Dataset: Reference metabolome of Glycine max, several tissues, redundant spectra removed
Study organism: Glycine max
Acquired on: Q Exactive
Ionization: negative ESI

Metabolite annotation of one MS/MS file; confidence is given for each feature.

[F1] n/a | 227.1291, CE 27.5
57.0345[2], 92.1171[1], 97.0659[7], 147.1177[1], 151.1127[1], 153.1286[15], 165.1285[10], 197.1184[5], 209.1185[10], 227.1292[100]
Ion formula C12H19O4-; adduct and structure open. Estimated probability 1.00.
Peaks: 57.0345: C3H5O- | 97.0659: C6H9O- | 147.1177: C11H15- loss of CH4O4 | 151.1127: C10H15O- loss of C2H4O3 | 153.1286: C10H17O- loss of C2H2O3 | 165.1285: C11H17O- loss of CH2O3 | 197.1184: C11H17O3- loss of CH2O | 209.1185: C12H17O3- loss of H2O | 227.1292: C12H19O4- precursor

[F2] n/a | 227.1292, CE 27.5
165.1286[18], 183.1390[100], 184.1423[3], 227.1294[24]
Ion formula C12H19O4-; adduct and structure open. Estimated probability 1.00.
Peaks: 165.1286: C11H17O- loss of CH2O3 | 183.1390: C11H19O2- loss of CO2 | 227.1294: C12H19O4- precursor

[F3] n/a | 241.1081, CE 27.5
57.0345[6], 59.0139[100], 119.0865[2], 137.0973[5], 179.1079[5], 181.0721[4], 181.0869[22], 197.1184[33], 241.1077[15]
Ion formula C12H17O5-; adduct and structure open. Estimated probability 1.00.
Peaks: 57.0345: C3H5O- | 59.0139: C2H3O2- | 137.0973: C9H13O- | 179.1079: C11H15O2- loss of CH2O3 | 181.0869: C10H13O3- loss of C2H4O2 | 197.1184: C11H17O3- loss of CO2 | 241.1077: C12H17O5- precursor

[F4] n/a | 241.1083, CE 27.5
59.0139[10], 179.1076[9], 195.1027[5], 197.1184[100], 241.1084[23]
Ion formula C12H17O5-; adduct and structure open. Estimated probability 1.00.
Peaks: 59.0139: C2H3O2- | 179.1076: C11H15O2- loss of CH2O3 | 195.1027: C11H15O3- loss of CH2O2 | 197.1184: C11H17O3- loss of CO2 | 241.1084: C12H17O5- precursor

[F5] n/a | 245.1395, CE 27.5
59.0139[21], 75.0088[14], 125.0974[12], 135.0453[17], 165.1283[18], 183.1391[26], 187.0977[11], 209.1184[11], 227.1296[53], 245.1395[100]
Ion C12H21O5-, likely [M-H]- of C12H22O5; structure open. Estimated probability 0.98.
Peaks: 59.0139: C2H3O2- | 75.0088: C2H3O3- | 125.0974: C8H13O- | 165.1283: C11H17O- loss of CH4O4 | 183.1391: C11H19O2- loss of CH2O3 | 187.0977: C9H15O4- loss of C3H6O | 209.1184: C12H17O3- loss of 2 H2O | 227.1296: C12H19O4- loss of H2O | 245.1395: C12H21O5- precursor
Ranked candidates for C12H22O5 [M-H]-: 0.17 6-hydroxydodecanedioic acid, O=C(O)CCCCCC(O)CCCCC(=O)O | 0.16 5-hydroxydodecanedioic acid, O=C(O)CCCCCCC(O)CCCC(=O)O | 0.09 4-hydroxydodecanedioic acid, O=C(O)CCCCCCCC(O)CCC(=O)O (in silico) | 0.58 something else

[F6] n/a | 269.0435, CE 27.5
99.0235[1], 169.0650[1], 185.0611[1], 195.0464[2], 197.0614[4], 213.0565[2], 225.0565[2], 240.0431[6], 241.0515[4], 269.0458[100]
Unassigned.

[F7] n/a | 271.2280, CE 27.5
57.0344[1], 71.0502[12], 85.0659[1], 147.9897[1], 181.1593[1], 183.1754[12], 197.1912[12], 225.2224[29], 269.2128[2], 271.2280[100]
Ion formula C16H31O3-; adduct and structure open. Likely class: Fatty Acyls. Estimated probability 1.00.
Peaks: 57.0344: C3H5O- | 71.0502: C4H7O- | 183.1754: C12H23O- loss of C4H8O2 | 197.1912: C13H25O- loss of C3H6O2 | 225.2224: C15H29O- loss of CH2O2 | 271.2280: C16H31O3- precursor

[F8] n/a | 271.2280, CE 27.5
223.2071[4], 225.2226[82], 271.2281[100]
Ion formula C16H31O3-; adduct and structure open. Likely class: Fatty Acyls. Estimated probability 1.00.
Peaks: 223.2071: C15H27O- loss of CH4O2 | 225.2226: C15H29O- loss of CH2O2 | 271.2281: C16H31O3- precursor

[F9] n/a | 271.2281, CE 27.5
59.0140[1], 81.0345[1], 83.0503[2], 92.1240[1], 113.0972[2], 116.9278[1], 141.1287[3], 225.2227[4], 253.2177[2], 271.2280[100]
Ion formula C16H31O3-; adduct and structure open. Estimated probability 1.00.
Peaks: 59.0140: C2H3O2- | 81.0345: C5H5O- | 83.0503: C5H7O- | 113.0972: C7H13O- | 141.1287: C9H17O- | 225.2227: C15H29O- loss of CH2O2 | 253.2177: C16H29O2- loss of H2O | 271.2280: C16H31O3- precursor

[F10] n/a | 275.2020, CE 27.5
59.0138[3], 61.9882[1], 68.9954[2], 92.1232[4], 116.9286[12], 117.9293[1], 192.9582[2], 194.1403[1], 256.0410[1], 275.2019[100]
Unknown.

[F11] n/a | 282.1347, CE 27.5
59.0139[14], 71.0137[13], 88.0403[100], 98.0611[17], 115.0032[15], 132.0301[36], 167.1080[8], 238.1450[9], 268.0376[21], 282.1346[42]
Ion C14H20NO5-, likely [M-H]- of C14H21NO5; structure open. Estimated probability 0.97.
Peaks: 59.0139: C2H3O2- | 71.0137: C3H3O2- | 88.0403: C3H6NO2- | 98.0611: C5H8NO- | 115.0032: C4H3O4- | 132.0301: C4H6NO4- | 167.1080: C10H15O2- | 238.1450: C13H20NO3- loss of CO2 | 282.1346: C14H20NO5- precursor

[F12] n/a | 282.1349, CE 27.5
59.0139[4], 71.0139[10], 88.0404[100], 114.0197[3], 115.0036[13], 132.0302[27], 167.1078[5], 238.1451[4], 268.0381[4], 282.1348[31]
Ion C14H20NO5-, likely [M-H]- of C14H21NO5; structure open. Estimated probability 0.98.
Peaks: 59.0139: C2H3O2- | 71.0139: C3H3O2- | 88.0404: C3H6NO2- | 115.0036: C4H3O4- | 132.0302: C4H6NO4- | 167.1078: C10H15O2- | 238.1451: C13H20NO3- loss of CO2 | 282.1348: C14H20NO5- precursor

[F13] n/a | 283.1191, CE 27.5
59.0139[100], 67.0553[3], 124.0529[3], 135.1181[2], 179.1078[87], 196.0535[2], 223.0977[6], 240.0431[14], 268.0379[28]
Ion C14H19O6-, likely [M-H]- of C14H20O6; structure open. Estimated probability 0.97.
Peaks: 59.0139: C2H3O2- | 179.1078: C11H15O2- | 223.0977: C12H15O4- loss of C2H4O2

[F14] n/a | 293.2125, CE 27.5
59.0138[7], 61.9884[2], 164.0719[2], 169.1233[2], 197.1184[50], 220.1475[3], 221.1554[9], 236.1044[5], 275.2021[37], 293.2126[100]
Ion formula C18H29O3-; adduct and structure open. Likely class: Fatty Acyls. Estimated probability 1.00.
Peaks: 59.0138: C2H3O2- | 197.1184: C11H17O3- loss of C7H12 | 275.2021: C18H27O2- loss of H2O | 293.2126: C18H29O3- precursor

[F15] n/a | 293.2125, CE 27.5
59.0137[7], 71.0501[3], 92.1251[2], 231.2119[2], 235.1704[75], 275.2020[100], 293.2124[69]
Ion formula C18H29O3-; adduct and structure open. Estimated probability 1.00.
Peaks: 59.0137: C2H3O2- | 235.1704: C15H23O2- loss of C3H6O | 275.2020: C18H27O2- loss of H2O | 293.2124: C18H29O3- precursor

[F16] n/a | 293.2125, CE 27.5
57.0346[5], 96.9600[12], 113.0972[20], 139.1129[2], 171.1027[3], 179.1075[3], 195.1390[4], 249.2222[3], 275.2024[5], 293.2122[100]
Ion formula C18H29O3-; adduct and structure open. Estimated probability 1.00.
Peaks: 57.0346: C3H5O- | 113.0972: C7H13O- | 139.1129: C9H15O- | 171.1027: C9H15O3- | 179.1075: C11H15O2- | 195.1390: C12H19O2- loss of C6H10O | 249.2222: C17H29O- loss of CO2 | 275.2024: C18H27O2- loss of H2O | 293.2122: C18H29O3- precursor

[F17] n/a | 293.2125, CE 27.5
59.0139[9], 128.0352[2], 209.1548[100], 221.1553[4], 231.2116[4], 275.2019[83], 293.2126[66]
Ion formula C18H29O3-; adduct and structure open. Likely class: Fatty Acyls. Estimated probability 1.00.
Peaks: 59.0139: C2H3O2- | 209.1548: C13H21O2- loss of C5H8O | 231.2116: C17H27- loss of CH2O3 | 275.2019: C18H27O2- loss of H2O | 293.2126: C18H29O3- precursor

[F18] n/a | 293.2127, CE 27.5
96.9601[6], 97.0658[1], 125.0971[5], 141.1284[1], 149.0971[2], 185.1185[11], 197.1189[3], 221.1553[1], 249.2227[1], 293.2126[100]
Ion formula C18H29O3-; adduct and structure open. Likely class: Fatty Acyls. Estimated probability 1.00.
Peaks: 97.0658: C6H9O- | 125.0971: C8H13O- | 141.1284: C9H17O- | 149.0971: C10H13O- | 185.1185: C10H17O3- | 197.1189: C11H17O3- loss of C7H12 | 221.1553: C14H21O2- loss of C4H8O | 249.2227: C17H29O- loss of CO2 | 293.2126: C18H29O3- precursor

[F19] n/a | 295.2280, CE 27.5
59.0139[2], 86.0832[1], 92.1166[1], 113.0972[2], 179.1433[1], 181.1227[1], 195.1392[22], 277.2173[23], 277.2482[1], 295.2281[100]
Ion formula C18H31O3-; adduct and structure open. Estimated probability 1.00.
Peaks: 59.0139: C2H3O2- | 113.0972: C7H13O- | 181.1227: C11H17O2- | 195.1392: C12H19O2- | 277.2173: C18H29O2- loss of H2O | 295.2281: C18H31O3- precursor

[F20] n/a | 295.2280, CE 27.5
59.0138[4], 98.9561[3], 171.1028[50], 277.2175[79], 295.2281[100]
Ion formula C18H31O3-; adduct and structure open. Estimated probability 1.00.
Peaks: 59.0138: C2H3O2- | 171.1028: C9H15O3- | 277.2175: C18H29O2- loss of H2O | 295.2281: C18H31O3- precursor

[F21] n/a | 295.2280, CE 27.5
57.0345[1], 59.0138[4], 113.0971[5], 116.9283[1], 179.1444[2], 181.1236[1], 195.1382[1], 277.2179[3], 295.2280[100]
Ion formula C18H31O3-; adduct and structure open. Estimated probability 1.00.
Peaks: 57.0345: C3H5O- | 59.0138: C2H3O2- | 113.0971: C7H13O- | 179.1444: C12H19O- | 181.1236: C11H17O2- | 195.1382: C12H19O2- | 277.2179: C18H29O2- loss of H2O | 295.2280: C18H31O3- precursor

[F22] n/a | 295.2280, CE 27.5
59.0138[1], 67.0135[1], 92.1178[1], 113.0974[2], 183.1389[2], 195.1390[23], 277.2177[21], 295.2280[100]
Ion formula C18H31O3-; adduct and structure open. Likely class: Fatty Acyls. Estimated probability 1.00.
Peaks: 59.0138: C2H3O2- | 113.0974: C7H13O- | 183.1389: C11H19O2- | 195.1390: C12H19O2- | 277.2177: C18H29O2- loss of H2O | 295.2280: C18H31O3- precursor

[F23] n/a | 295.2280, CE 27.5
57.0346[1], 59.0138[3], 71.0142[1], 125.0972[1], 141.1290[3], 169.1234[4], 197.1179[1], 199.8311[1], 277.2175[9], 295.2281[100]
Ion formula C18H31O3-; adduct and structure open. Likely class: Fatty Acyls. Estimated probability 1.00.
Peaks: 57.0346: C3H5O- | 59.0138: C2H3O2- | 71.0142: C3H3O2- | 125.0972: C8H13O- | 141.1290: C9H17O- | 169.1234: C10H17O2- | 197.1179: C11H17O3- loss of C7H14 | 277.2175: C18H29O2- loss of H2O | 295.2281: C18H31O3- precursor

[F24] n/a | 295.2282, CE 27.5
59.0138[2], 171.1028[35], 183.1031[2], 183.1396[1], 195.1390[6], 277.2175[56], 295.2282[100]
Ion formula C18H31O3-; adduct and structure open. Likely class: Fatty Acyls. Estimated probability 1.00.
Peaks: 171.1028: C9H15O3- | 195.1390: C12H19O2- | 277.2175: C18H29O2- loss of H2O | 295.2282: C18H31O3- precursor

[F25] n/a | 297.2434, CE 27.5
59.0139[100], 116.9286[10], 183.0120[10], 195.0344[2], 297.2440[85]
Ion formula C18H33O3-; adduct and structure open. Estimated probability 0.99.
Peaks: 59.0139: C2H3O2- | 297.2440: C18H33O3- precursor

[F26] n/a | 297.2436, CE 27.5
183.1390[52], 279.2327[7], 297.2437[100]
Ion formula C18H33O3-; adduct and structure open. Estimated probability 1.00.
Peaks: 183.1390: C11H19O2- | 279.2327: C18H31O2- loss of H2O | 297.2437: C18H33O3- precursor

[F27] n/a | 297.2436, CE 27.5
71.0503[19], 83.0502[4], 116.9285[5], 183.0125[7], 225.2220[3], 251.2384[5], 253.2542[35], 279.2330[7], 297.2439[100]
Ion formula C18H33O3-; adduct and structure open. Likely class: Fatty Acyls. Estimated probability 1.00.
Peaks: 71.0503: C4H7O- | 83.0502: C5H7O- | 225.2220: C15H29O- loss of C3H4O2 | 251.2384: C17H31O- loss of CH2O2 | 253.2542: C17H33O- loss of CO2 | 279.2330: C18H31O2- loss of H2O | 297.2439: C18H33O3- precursor

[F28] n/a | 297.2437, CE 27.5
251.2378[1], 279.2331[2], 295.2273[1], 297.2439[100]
Ion formula C18H33O3-; adduct and structure open. Estimated probability 1.00.
Peaks: 251.2378: C17H31O- loss of CH2O2 | 279.2331: C18H31O2- loss of H2O | 297.2439: C18H33O3- precursor

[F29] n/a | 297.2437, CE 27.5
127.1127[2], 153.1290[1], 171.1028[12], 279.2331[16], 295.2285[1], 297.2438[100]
Ion formula C18H33O3-; adduct and structure open. Likely class: Fatty Acyls. Estimated probability 1.00.
Peaks: 127.1127: C8H15O- | 171.1028: C9H15O3- | 279.2331: C18H31O2- loss of H2O | 297.2438: C18H33O3- precursor

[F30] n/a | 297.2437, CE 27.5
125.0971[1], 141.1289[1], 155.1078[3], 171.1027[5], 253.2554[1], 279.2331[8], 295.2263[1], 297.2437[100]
Ion formula C18H33O3-; adduct and structure open. Estimated probability 1.00.
Peaks: 125.0971: C8H13O- | 141.1289: C9H17O- | 155.1078: C9H15O2- | 171.1027: C9H15O3- | 279.2331: C18H31O2- loss of H2O | 297.2437: C18H33O3- precursor

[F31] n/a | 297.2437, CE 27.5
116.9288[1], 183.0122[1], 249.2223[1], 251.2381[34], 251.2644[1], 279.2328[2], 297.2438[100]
Ion formula C18H33O3-; adduct and structure open. Estimated probability 1.00.
Peaks: 251.2381: C17H31O- loss of CH2O2 | 279.2328: C18H31O2- loss of H2O | 297.2438: C18H33O3- precursor

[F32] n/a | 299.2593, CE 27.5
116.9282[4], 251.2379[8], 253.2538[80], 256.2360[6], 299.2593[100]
Ion formula C18H35O3-; adduct and structure open. Likely class: Fatty Acyls. Estimated probability 1.00.
Peaks: 251.2379: C17H31O- loss of CH4O2 | 253.2538: C17H33O- loss of CH2O2 | 299.2593: C18H35O3- precursor

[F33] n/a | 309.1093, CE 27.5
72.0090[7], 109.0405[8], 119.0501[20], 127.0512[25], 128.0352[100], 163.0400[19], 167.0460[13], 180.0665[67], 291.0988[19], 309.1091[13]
[M-H]-, C14H18N2O6, NC(CCC(O)=NC(Cc1ccc(O)cc1)C(=O)O)C(=O)O, Glutamyltyrosine [level 2].
Peaks: 109.0405: C5H5N2O- | 119.0501: C8H7O- | 127.0512: C5H7N2O2- | 128.0352: C5H6NO3- | 163.0400: C9H7O3- (*C(Cc1ccc(O)cc1)C(=O)O) | 167.0460: C7H7N2O3- | 180.0665: C9H10NO3- | 291.0988: C14H15N2O5- loss of H2O | 309.1091: C14H17N2O6- precursor

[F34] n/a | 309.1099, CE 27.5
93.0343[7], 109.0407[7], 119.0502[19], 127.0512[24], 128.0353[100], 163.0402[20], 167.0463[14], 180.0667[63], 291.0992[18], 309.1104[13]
Level 2: Glutamyltyrosine | C14H18N2O6 | [M-H]- | NC(CCC(O)=NC(Cc1ccc(O)cc1)C(=O)O)C(=O)O Regioisomers cannot be ruled out by MS2.
Peaks: 93.0343: C6H5O- (*c1ccc(O)cc1) | 109.0407: C5H5N2O- | 119.0502: C8H7O- | 127.0512: C5H7N2O2- | 128.0353: C5H6NO3- | 163.0402: C9H7O3- (*C(Cc1ccc(O)cc1)C(=O)O) | 167.0463: C7H7N2O3- | 180.0667: C9H10NO3- | 291.0992: C14H15N2O5- loss of H2O | 309.1104: C14H17N2O6- precursor

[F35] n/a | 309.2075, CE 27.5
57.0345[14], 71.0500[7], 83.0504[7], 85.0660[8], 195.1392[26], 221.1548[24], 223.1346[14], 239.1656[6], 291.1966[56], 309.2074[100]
Ion C18H29O4-, likely [M-H]- of C18H30O4; structure open. Estimated probability 0.99.
Peaks: 57.0345: C3H5O- | 71.0500: C4H7O- | 83.0504: C5H7O- | 85.0660: C5H9O- | 195.1392: C12H19O2- | 221.1548: C14H21O2- loss of C4H8O2 | 223.1346: C13H19O3- loss of C5H10O | 239.1656: C14H23O3- loss of C4H6O | 291.1966: C18H27O3- loss of H2O | 309.2074: C18H29O4- precursor

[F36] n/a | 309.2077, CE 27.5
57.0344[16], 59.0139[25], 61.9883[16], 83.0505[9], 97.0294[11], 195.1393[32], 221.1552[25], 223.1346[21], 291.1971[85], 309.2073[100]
Ion formula C18H29O4-; adduct and structure open. Estimated probability 1.00.
Peaks: 57.0344: C3H5O- | 59.0139: C2H3O2- | 83.0505: C5H7O- | 97.0294: C5H5O2- | 195.1393: C12H19O2- | 221.1552: C14H21O2- loss of C4H8O2 | 223.1346: C13H19O3- loss of C5H10O | 291.1971: C18H27O3- loss of H2O | 309.2073: C18H29O4- precursor

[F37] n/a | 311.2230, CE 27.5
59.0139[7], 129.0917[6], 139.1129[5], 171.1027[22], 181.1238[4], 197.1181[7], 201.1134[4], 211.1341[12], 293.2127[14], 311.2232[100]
Ion C18H31O4-, likely [M-H]- of C18H32O4; structure open. Estimated probability 0.99.
Peaks: 59.0139: C2H3O2- | 129.0917: C7H13O2- | 139.1129: C9H15O- | 171.1027: C9H15O3- | 181.1238: C11H17O2- | 197.1181: C11H17O3- | 201.1134: C10H17O4- | 211.1341: C12H19O3- | 293.2127: C18H29O3- loss of H2O | 311.2232: C18H31O4- precursor
Ranked candidates for C18H32O4 [M-H]-: 0.16 CCCCCC1OC1CC1OC1CCCCCCCC(=O)O | 0.84 something else

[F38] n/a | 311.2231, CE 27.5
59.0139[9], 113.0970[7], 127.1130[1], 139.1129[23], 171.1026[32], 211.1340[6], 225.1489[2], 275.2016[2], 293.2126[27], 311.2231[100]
Ion formula C18H31O4-; adduct and structure open. Estimated probability 1.00.
Peaks: 59.0139: C2H3O2- | 113.0970: C7H13O- | 127.1130: C8H15O- | 139.1129: C9H15O- | 171.1026: C9H15O3- | 211.1340: C12H19O3- | 225.1489: C13H21O3- loss of C5H10O | 275.2016: C18H27O2- loss of 2 H2O | 293.2126: C18H29O3- loss of H2O | 311.2231: C18H31O4- precursor
